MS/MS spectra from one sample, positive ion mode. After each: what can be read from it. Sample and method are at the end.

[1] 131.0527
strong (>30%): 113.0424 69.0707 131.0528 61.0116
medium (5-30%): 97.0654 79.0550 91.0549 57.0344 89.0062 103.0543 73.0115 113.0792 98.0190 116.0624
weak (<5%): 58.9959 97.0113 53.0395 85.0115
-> Ion C6H11OS+, likely [M+H]+ of C6H10OS; structure open. Collision energy 27.5.
Fragment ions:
- 57.0344 C3H5O+ (C3H6S lost)
- 58.9959 C2H3S+ (C4H8O lost)
- 61.0116 C2H5S+ (C4H6O lost)
- 69.0707 C5H9+ (CH2OS lost)
- 73.0115 C3H5S+ (C3H6O lost)
- 79.0550 C6H7+ (H4OS lost)
- 89.0062 C3H5OS+ (C3H6 lost)
- 97.0654 C6H9O+ (H2S lost)
- 113.0424 C6H9S+ (H2O lost)
- 131.0528 precursor

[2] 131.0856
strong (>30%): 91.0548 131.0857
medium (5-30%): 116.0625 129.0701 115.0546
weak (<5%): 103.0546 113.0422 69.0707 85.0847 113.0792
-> Composition C10H11+; not identified further. Likely class: Benzene and substituted derivatives. Collision energy 27.5.
Fragment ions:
- 91.0548 C7H7+ (C3H4 lost)
- 103.0546 C8H7+ (C2H4 lost)
- 115.0546 C9H7+ (CH4 lost)
- 116.0625 C9H8+•
- 131.0857 precursor

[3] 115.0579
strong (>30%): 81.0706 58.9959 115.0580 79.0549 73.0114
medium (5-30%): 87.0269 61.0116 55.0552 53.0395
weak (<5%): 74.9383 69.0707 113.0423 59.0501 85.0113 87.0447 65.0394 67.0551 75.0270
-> Ion C6H11S+, likely [M+H]+ of C6H10S; structure open. Collision energy 27.5.
Fragment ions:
- 53.0395 C4H5+ (C2H6S lost)
- 55.0552 C4H7+ (C2H4S lost)
- 58.9959 C2H3S+ (C4H8 lost)
- 61.0116 C2H5S+ (C4H6 lost)
- 69.0707 C5H9+ (CH2S lost)
- 73.0114 C3H5S+ (C3H6 lost)
- 79.0549 C6H7+ (H4S lost)
- 81.0706 C6H9+ (H2S lost)
- 87.0269 C4H7S+ (C2H4 lost)
- 115.0580 precursor
Chance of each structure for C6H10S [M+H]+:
- 3,5-dimethyl-2,3-dihydrothiophene, CC1=CC(C)CS1 (0.29)
- other (0.71)

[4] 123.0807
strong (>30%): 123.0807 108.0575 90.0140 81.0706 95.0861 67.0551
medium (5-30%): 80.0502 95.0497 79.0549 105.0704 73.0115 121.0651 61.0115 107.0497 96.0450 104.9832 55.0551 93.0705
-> Ion C8H11O+, likely [M+H]+ of C8H10O; structure open. Collision energy 27.5.
Fragment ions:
- 55.0551 C4H7+ (C4H4O lost)
- 67.0551 C5H7+ (C3H4O lost)
- 79.0549 C6H7+ (C2H4O lost)
- 81.0706 C6H9+ (C2H2O lost)
- 93.0705 C7H9+ (CH2O lost)
- 95.0497 C6H7O+ (C2H4 lost)
- 95.0861 C7H11+ (CO lost)
- 105.0704 C8H9+ (H2O lost)
- 107.0497 C7H7O+ (CH4 lost)
- 108.0575 C7H8O+•
- 123.0807 precursor

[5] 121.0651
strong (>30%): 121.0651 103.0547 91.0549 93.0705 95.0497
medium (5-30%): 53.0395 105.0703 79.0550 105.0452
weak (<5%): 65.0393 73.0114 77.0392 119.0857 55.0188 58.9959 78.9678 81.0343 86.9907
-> Composition C8H9O+; not identified further. Collision energy 27.5.
Fragment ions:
- 53.0395 C4H5+ (C4H4O lost)
- 55.0188 C3H3O+ (C5H6 lost)
- 65.0393 C5H5+ (C3H4O lost)
- 77.0392 C6H5+ (C2H4O lost)
- 79.0550 C6H7+ (C2H2O lost)
- 91.0549 C7H7+ (CH2O lost)
- 93.0705 C7H9+ (CO lost)
- 95.0497 C6H7O+ (C2H2 lost)
- 103.0547 C8H7+ (H2O lost)
- 121.0651 precursor

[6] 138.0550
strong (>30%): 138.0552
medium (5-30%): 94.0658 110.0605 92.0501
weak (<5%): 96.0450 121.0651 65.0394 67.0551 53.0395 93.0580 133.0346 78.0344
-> Composition C7H8NO2+; not identified further. Collision energy 27.5.
Fragment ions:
- 65.0394 C5H5+ (C2H3NO2 lost)
- 67.0551 C5H7+ (C2HNO2 lost)
- 92.0501 C6H6N+ (CH2O2 lost)
- 94.0658 C6H8N+ (CO2 lost)
- 96.0450 C5H6NO+ (C2H2O lost)
- 110.0605 C6H8NO+ (CO lost)
- 138.0552 precursor

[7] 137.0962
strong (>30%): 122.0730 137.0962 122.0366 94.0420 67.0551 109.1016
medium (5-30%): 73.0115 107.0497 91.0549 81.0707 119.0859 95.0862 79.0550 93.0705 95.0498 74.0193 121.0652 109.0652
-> Ion C9H13O+, likely [M+H]+ of C9H12O; structure open. Collision energy 27.5.
Fragment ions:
- 67.0551 C5H7+ (C4H6O lost)
- 79.0550 C6H7+ (C3H6O lost)
- 81.0707 C6H9+ (C3H4O lost)
- 91.0549 C7H7+ (C2H6O lost)
- 93.0705 C7H9+ (C2H4O lost)
- 94.0420 C6H6O+•
- 95.0498 C6H7O+ (C3H6 lost)
- 95.0862 C7H11+ (C2H2O lost)
- 107.0497 C7H7O+ (C2H6 lost)
- 109.0652 C7H9O+ (C2H4 lost)
- 109.1016 C8H13+ (CO lost)
- 119.0859 C9H11+ (H2O lost)
- 121.0652 C8H9O+ (CH4 lost)
- 122.0730 C8H10O+•
- 137.0962 precursor
Chance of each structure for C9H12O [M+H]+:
- Mesitol, Cc1cc(C)c(O)c(C)c1 (0.40)
- 2,4,4-trimethylcyclohexa-2,5-dien-1-one, CC1=CC(C)(C)C=CC1=O (0.20)
- 2,3,6-Trimethylphenol, Cc1ccc(C)c(O)c1C (0.06)
- 3,4,5-trimethylphenol, Cc1cc(O)cc(C)c1C (0.05)
- 2,3,5-trimethylphenol, Cc1cc(C)c(C)c(O)c1 (0.04)
- other (0.25)

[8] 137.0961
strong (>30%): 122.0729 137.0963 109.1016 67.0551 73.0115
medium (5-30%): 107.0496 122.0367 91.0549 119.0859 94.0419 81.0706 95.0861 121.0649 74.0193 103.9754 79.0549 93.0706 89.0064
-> Ion C9H13O+, likely [M+H]+ of C9H12O; structure open. Collision energy 27.5.
Fragment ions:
- 67.0551 C5H7+ (C4H6O lost)
- 79.0549 C6H7+ (C3H6O lost)
- 81.0706 C6H9+ (C3H4O lost)
- 91.0549 C7H7+ (C2H6O lost)
- 93.0706 C7H9+ (C2H4O lost)
- 94.0419 C6H6O+•
- 95.0861 C7H11+ (C2H2O lost)
- 107.0496 C7H7O+ (C2H6 lost)
- 109.1016 C8H13+ (CO lost)
- 119.0859 C9H11+ (H2O lost)
- 121.0649 C8H9O+ (CH4 lost)
- 122.0729 C8H10O+•
- 137.0963 precursor
Chance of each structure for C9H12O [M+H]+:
- Mesitol, Cc1cc(C)c(O)c(C)c1 (0.40)
- 2,4,4-trimethylcyclohexa-2,5-dien-1-one, CC1=CC(C)(C)C=CC1=O (0.20)
- 2,3,6-Trimethylphenol, Cc1ccc(C)c(O)c1C (0.06)
- 3,4,5-trimethylphenol, Cc1cc(O)cc(C)c1C (0.05)
- 2,3,5-trimethylphenol, Cc1cc(C)c(C)c(O)c1 (0.04)
- other (0.25)

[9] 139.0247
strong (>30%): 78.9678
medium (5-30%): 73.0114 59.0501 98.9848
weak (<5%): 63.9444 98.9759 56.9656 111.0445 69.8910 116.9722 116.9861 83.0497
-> Not annotated. Collision energy 27.5.

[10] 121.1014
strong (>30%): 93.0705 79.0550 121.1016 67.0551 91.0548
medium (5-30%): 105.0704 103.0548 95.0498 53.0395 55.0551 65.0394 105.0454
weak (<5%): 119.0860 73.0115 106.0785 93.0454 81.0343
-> Composition C9H13+; not identified further. Collision energy 27.5.
Fragment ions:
- 53.0395 C4H5+ (C5H8 lost)
- 55.0551 C4H7+ (C5H6 lost)
- 65.0394 C5H5+ (C4H8 lost)
- 67.0551 C5H7+ (C4H6 lost)
- 79.0550 C6H7+ (C3H6 lost)
- 91.0548 C7H7+ (C2H6 lost)
- 93.0705 C7H9+ (C2H4 lost)
- 105.0704 C8H9+ (CH4 lost)
- 121.1016 precursor
Chance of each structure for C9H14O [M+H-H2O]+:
- cyclonona-2,6-dien-1-ol, OC1C=CCCC=CCC1 (0.06)
- nona-3,5,7-trien-2-ol, CC=CC=CC=CC(C)O (0.03)
- other (0.91)

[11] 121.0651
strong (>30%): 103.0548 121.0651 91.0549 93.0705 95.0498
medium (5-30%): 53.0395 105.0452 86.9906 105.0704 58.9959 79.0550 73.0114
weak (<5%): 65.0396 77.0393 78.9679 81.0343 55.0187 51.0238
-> Composition C8H9O+; not identified further. Collision energy 27.5.
Fragment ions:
- 53.0395 C4H5+ (C4H4O lost)
- 65.0396 C5H5+ (C3H4O lost)
- 77.0393 C6H5+ (C2H4O lost)
- 79.0550 C6H7+ (C2H2O lost)
- 91.0549 C7H7+ (CH2O lost)
- 93.0705 C7H9+ (CO lost)
- 95.0498 C6H7O+ (C2H2 lost)
- 103.0548 C8H7+ (H2O lost)
- 121.0651 precursor

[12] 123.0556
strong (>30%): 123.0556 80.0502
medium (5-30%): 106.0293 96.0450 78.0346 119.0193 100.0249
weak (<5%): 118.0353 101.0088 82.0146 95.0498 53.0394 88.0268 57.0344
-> C6H6N2O, seen as [M+H]+; assigned to Nicotinamide, NC(=O)c1cccnc1. Collision energy 27.5.
Fragment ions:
- 78.0346 C5H4N+ (CH3NO lost)
- 80.0502 C5H6N+ (HNCO lost)
- 96.0450 C5H6NO+ (HCN lost)
- 106.0293 C6H4NO+ (NH3 lost)
- 123.0556 precursor
Chance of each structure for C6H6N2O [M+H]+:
- Nicotinamide, NC(=O)c1cccnc1 (0.93)
- other (0.07)

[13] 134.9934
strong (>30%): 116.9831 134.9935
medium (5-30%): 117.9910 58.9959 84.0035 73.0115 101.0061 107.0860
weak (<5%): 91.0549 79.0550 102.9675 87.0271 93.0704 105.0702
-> Ion C4H7OS2+, likely [M+H]+ of C4H6OS2; structure open. Collision energy 27.5.
Fragment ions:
- 58.9959 C2H3S+ (C2H4OS lost)
- 73.0115 C3H5S+ (CH2OS lost)
- 101.0061 C4H5OS+ (H2S lost)
- 116.9831 C4H5S2+ (H2O lost)
- 134.9935 precursor
Chance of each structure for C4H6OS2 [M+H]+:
- 3,6-dihydrodithiine 1-oxide, O=S1CC=CCS1 (0.08)
- CC1C=C[S+]([O-])S1 (in silico) (0.05)
- CC1=CCS[S+]1[O-] (in silico) (0.04)
- CC1SC=C[S+]1[O-] (in silico) (0.04)
- other (0.79)

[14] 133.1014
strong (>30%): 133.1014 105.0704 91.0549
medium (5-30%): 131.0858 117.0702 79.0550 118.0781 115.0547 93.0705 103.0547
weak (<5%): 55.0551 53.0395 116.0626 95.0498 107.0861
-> Composition C10H13+; not identified further. Likely class: Benzene and substituted derivatives. Collision energy 27.5.
Fragment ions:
- 55.0551 C4H7+ (C6H6 lost)
- 79.0550 C6H7+ (C4H6 lost)
- 91.0549 C7H7+ (C3H6 lost)
- 93.0705 C7H9+ (C3H4 lost)
- 103.0547 C8H7+ (C2H6 lost)
- 105.0704 C8H9+ (C2H4 lost)
- 117.0702 C9H9+ (CH4 lost)
- 118.0781 C9H10+•
- 133.1014 precursor

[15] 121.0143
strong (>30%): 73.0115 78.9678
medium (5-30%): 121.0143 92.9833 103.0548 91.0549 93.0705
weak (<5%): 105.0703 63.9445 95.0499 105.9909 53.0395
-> Ion C4H9S2+, likely [M+H]+ of C4H8S2; structure open. Collision energy 27.5.
Fragment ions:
- 73.0115 C3H5S+ (CH4S lost)
- 78.9678 CH3S2+ (C3H6 lost)
- 92.9833 C2H5S2+ (C2H4 lost)
- 121.0143 precursor
Chance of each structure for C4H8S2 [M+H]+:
- Allyl methyl disulfide, C=CCSSC (0.42)
- other (0.58)

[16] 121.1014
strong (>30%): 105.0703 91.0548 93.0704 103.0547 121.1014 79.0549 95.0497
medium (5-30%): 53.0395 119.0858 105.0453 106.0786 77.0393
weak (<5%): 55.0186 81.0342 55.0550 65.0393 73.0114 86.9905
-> Composition C9H13+; not identified further. Collision energy 27.5.
Fragment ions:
- 53.0395 C4H5+ (C5H8 lost)
- 77.0393 C6H5+ (C3H8 lost)
- 79.0549 C6H7+ (C3H6 lost)
- 91.0548 C7H7+ (C2H6 lost)
- 93.0704 C7H9+ (C2H4 lost)
- 105.0703 C8H9+ (CH4 lost)
- 121.1014 precursor

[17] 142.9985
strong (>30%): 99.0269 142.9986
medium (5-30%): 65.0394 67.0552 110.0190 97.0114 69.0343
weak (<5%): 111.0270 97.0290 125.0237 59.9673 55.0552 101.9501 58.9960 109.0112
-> Ion C6H7S2+, likely [M+H]+ of C6H6S2; structure open. Collision energy 27.5.
Fragment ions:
- 65.0394 C5H5+ (CH2S2 lost)
- 67.0552 C5H7+ (CS2 lost)
- 97.0114 C5H5S+ (CH2S lost)
- 99.0269 C5H7S+ (CS lost)
- 111.0270 C6H7S+ (S lost)
- 142.9986 precursor
Chance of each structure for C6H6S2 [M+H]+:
- Benzene-1,2-dithiol, Sc1ccccc1S (0.13)
- 3H-thiepine-2-thione, S=C1CC=CC=CS1 (0.05)
- 3a,6a-dihydrothieno[2,3-b]thiophene, C1=CC2C=CSC2S1 (0.03)
- other (0.79)

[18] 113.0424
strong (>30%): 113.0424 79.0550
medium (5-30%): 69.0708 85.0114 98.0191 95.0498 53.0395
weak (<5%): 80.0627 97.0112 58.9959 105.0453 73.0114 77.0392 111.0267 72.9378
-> Ion C6H9S+, likely [M+H]+ of C6H8S; structure open. Collision energy 27.5.
Fragment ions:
- 53.0395 C4H5+ (C2H4S lost)
- 58.9959 C2H3S+ (C4H6 lost)
- 69.0708 C5H9+ (CS lost)
- 79.0550 C6H7+ (H2S lost)
- 85.0114 C4H5S+ (C2H4 lost)
- 97.0112 C5H5S+ (CH4 lost)
- 113.0424 precursor
Chance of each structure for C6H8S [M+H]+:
- 2,5-Dimethylthiophene, Cc1ccc(C)s1 (0.17)
- 3,4-Dimethylthiophene, Cc1cscc1C (0.05)
- 2,3-Dimethylthiophene, Cc1ccsc1C (0.05)
- CC1=CCCC1=S (in silico) (0.04)
- other (0.69)

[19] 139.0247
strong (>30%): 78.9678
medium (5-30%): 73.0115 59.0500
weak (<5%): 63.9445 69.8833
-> Ion C4H11OS2+, likely [M+H]+ of C4H10OS2; structure open. Collision energy 27.5.
Fragment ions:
- 59.0500 C3H7O+ (CH4S2 lost)
- 73.0115 C3H5S+ (CH6OS lost)
- 78.9678 CH3S2+ (C3H8O lost)
Chance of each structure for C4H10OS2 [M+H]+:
- 1-(methyldisulfanyl)propan-2-ol, CSSCC(C)O (in silico) (0.17)
- other (0.83)

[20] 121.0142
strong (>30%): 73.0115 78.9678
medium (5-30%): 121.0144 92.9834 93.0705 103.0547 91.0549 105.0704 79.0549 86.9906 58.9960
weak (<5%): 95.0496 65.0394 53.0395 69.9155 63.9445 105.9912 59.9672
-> Ion C4H9S2+, likely [M+H]+ of C4H8S2; structure open. Collision energy 27.5.
Fragment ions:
- 53.0395 C4H5+ (H4S2 lost)
- 58.9960 C2H3S+ (C2H6S lost)
- 73.0115 C3H5S+ (CH4S lost)
- 78.9678 CH3S2+ (C3H6 lost)
- 92.9834 C2H5S2+ (C2H4 lost)
- 121.0144 precursor
Chance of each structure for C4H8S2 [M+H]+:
- Allyl methyl disulfide, C=CCSSC (0.42)
- other (0.58)

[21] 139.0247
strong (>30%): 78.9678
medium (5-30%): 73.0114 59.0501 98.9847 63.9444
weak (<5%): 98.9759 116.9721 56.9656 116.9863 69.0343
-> Ion C4H11OS2+, likely [M+H]+ of C4H10OS2; structure open. Collision energy 27.5.
Fragment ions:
- 59.0501 C3H7O+ (CH4S2 lost)
- 73.0114 C3H5S+ (CH6OS lost)
- 78.9678 CH3S2+ (C3H8O lost)
Chance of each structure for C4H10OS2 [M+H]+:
- 1-(methyldisulfanyl)propan-2-ol, CSSCC(C)O (in silico) (0.17)
- other (0.83)

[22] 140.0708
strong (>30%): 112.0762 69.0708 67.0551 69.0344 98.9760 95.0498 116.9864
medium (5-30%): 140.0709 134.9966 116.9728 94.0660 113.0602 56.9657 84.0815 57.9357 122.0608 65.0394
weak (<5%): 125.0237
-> Composition C7H10NO2+; not identified further. Collision energy 27.5.
Fragment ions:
- 65.0394 C5H5+ (C2H5NO2 lost)
- 67.0551 C5H7+ (C2H3NO2 lost)
- 69.0344 C4H5O+ (C3H5NO lost)
- 69.0708 C5H9+ (C2HNO2 lost)
- 84.0815 C5H10N+ (C2O2 lost)
- 94.0660 C6H8N+ (CH2O2 lost)
- 95.0498 C6H7O+ (CH3NO lost)
- 112.0762 C6H10NO+ (CO lost)
- 113.0602 C6H9O2+ (HCN lost)
- 122.0608 C7H8NO+ (H2O lost)
- 140.0709 precursor

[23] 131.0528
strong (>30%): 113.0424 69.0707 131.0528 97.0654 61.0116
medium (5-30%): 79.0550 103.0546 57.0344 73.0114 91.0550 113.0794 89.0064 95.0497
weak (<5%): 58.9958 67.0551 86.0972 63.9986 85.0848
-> Ion C6H11OS+, likely [M+H]+ of C6H10OS; structure open. Collision energy 27.5.
Fragment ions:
- 57.0344 C3H5O+ (C3H6S lost)
- 58.9958 C2H3S+ (C4H8O lost)
- 61.0116 C2H5S+ (C4H6O lost)
- 67.0551 C5H7+ (CH4OS lost)
- 69.0707 C5H9+ (CH2OS lost)
- 73.0114 C3H5S+ (C3H6O lost)
- 79.0550 C6H7+ (H4OS lost)
- 89.0064 C3H5OS+ (C3H6 lost)
- 95.0497 C6H7O+ (H4S lost)
- 97.0654 C6H9O+ (H2S lost)
- 113.0424 C6H9S+ (H2O lost)
- 131.0528 precursor

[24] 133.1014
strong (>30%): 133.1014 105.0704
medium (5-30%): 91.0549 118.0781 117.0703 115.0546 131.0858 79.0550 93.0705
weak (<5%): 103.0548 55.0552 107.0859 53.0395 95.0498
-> Composition C10H13+; not identified further. Collision energy 27.5.
Fragment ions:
- 55.0552 C4H7+ (C6H6 lost)
- 79.0550 C6H7+ (C4H6 lost)
- 91.0549 C7H7+ (C3H6 lost)
- 93.0705 C7H9+ (C3H4 lost)
- 103.0548 C8H7+ (C2H6 lost)
- 105.0704 C8H9+ (C2H4 lost)
- 117.0703 C9H9+ (CH4 lost)
- 118.0781 C9H10+•
- 133.1014 precursor

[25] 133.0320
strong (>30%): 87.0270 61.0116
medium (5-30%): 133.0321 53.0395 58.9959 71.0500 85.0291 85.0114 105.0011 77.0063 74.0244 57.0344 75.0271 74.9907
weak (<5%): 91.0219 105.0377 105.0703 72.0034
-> Ion C5H9O2S+, likely [M+H]+ of C5H8O2S; structure open. Collision energy 27.5.
Fragment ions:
- 53.0395 C4H5+ (CH4O2S lost)
- 57.0344 C3H5O+ (C2H4OS lost)
- 58.9959 C2H3S+ (C3H6O2 lost)
- 61.0116 C2H5S+ (C3H4O2 lost)
- 71.0500 C4H7O+ (CH2OS lost)
- 74.9907 C2H3OS+ (C3H6O lost)
- 75.0271 C3H7S+ (C2H2O2 lost)
- 77.0063 C2H5OS+ (C3H4O lost)
- 85.0114 C4H5S+ (CH4O2 lost)
- 85.0291 C4H5O2+ (CH4S lost)
- 87.0270 C4H7S+ (CH2O2 lost)
- 91.0219 C3H7OS+ (C2H2O lost)
- 105.0011 C3H5O2S+ (C2H4 lost)
- 133.0321 precursor
Chance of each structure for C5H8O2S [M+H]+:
- 3-methylsulfanyloxolan-2-one, CSC1CCOC1=O (0.42)
- other (0.58)

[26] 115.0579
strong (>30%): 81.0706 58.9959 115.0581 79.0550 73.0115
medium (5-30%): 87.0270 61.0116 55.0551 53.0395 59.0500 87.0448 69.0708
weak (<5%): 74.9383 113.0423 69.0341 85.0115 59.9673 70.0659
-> Ion C6H11S+, likely [M+H]+ of C6H10S; structure open. Collision energy 27.5.
Fragment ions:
- 53.0395 C4H5+ (C2H6S lost)
- 55.0551 C4H7+ (C2H4S lost)
- 58.9959 C2H3S+ (C4H8 lost)
- 61.0116 C2H5S+ (C4H6 lost)
- 69.0708 C5H9+ (CH2S lost)
- 73.0115 C3H5S+ (C3H6 lost)
- 79.0550 C6H7+ (H4S lost)
- 81.0706 C6H9+ (H2S lost)
- 87.0270 C4H7S+ (C2H4 lost)
- 115.0581 precursor
Chance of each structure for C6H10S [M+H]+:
- 3,5-dimethyl-2,3-dihydrothiophene, CC1=CC(C)CS1 (0.29)
- other (0.71)

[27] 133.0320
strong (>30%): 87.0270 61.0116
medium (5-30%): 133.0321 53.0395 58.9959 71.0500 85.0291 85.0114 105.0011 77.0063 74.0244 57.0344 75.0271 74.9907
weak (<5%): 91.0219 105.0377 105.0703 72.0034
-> Ion C5H9O2S+, likely [M+H]+ of C5H8O2S; structure open. Collision energy 27.5.
Fragment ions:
- 53.0395 C4H5+ (CH4O2S lost)
- 57.0344 C3H5O+ (C2H4OS lost)
- 58.9959 C2H3S+ (C3H6O2 lost)
- 61.0116 C2H5S+ (C3H4O2 lost)
- 71.0500 C4H7O+ (CH2OS lost)
- 74.9907 C2H3OS+ (C3H6O lost)
- 75.0271 C3H7S+ (C2H2O2 lost)
- 77.0063 C2H5OS+ (C3H4O lost)
- 85.0114 C4H5S+ (CH4O2 lost)
- 85.0291 C4H5O2+ (CH4S lost)
- 87.0270 C4H7S+ (CH2O2 lost)
- 91.0219 C3H7OS+ (C2H2O lost)
- 105.0011 C3H5O2S+ (C2H4 lost)
- 133.0321 precursor
Chance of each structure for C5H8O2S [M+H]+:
- 3-methylsulfanyloxolan-2-one, CSC1CCOC1=O (0.42)
- other (0.58)

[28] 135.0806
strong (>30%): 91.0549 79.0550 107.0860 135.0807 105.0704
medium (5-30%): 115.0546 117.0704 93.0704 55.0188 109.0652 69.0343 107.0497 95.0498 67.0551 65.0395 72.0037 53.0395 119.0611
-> Composition C9H11O+; not identified further. Collision energy 27.5.
Fragment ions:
- 53.0395 C4H5+ (C5H6O lost)
- 55.0188 C3H3O+ (C6H8 lost)
- 65.0395 C5H5+ (C4H6O lost)
- 67.0551 C5H7+ (C4H4O lost)
- 69.0343 C4H5O+ (C5H6 lost)
- 79.0550 C6H7+ (C3H4O lost)
- 91.0549 C7H7+ (C2H4O lost)
- 93.0704 C7H9+ (C2H2O lost)
- 95.0498 C6H7O+ (C3H4 lost)
- 105.0704 C8H9+ (CH2O lost)
- 107.0497 C7H7O+ (C2H4 lost)
- 107.0860 C8H11+ (CO lost)
- 109.0652 C7H9O+ (C2H2 lost)
- 117.0704 C9H9+ (H2O lost)
- 135.0807 precursor

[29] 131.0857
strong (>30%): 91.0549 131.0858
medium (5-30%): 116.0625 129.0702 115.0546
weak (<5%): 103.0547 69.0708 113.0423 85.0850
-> Composition C10H11+; not identified further. Collision energy 27.5.
Fragment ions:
- 91.0549 C7H7+ (C3H4 lost)
- 115.0546 C9H7+ (CH4 lost)
- 116.0625 C9H8+•
- 131.0858 precursor

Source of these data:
Species named by the depositors: Allium macrostemon
Acquired on: Q Exactive
Data set: Reference metabolome of Allium macrostemon, several tissues, redundant spectra removed
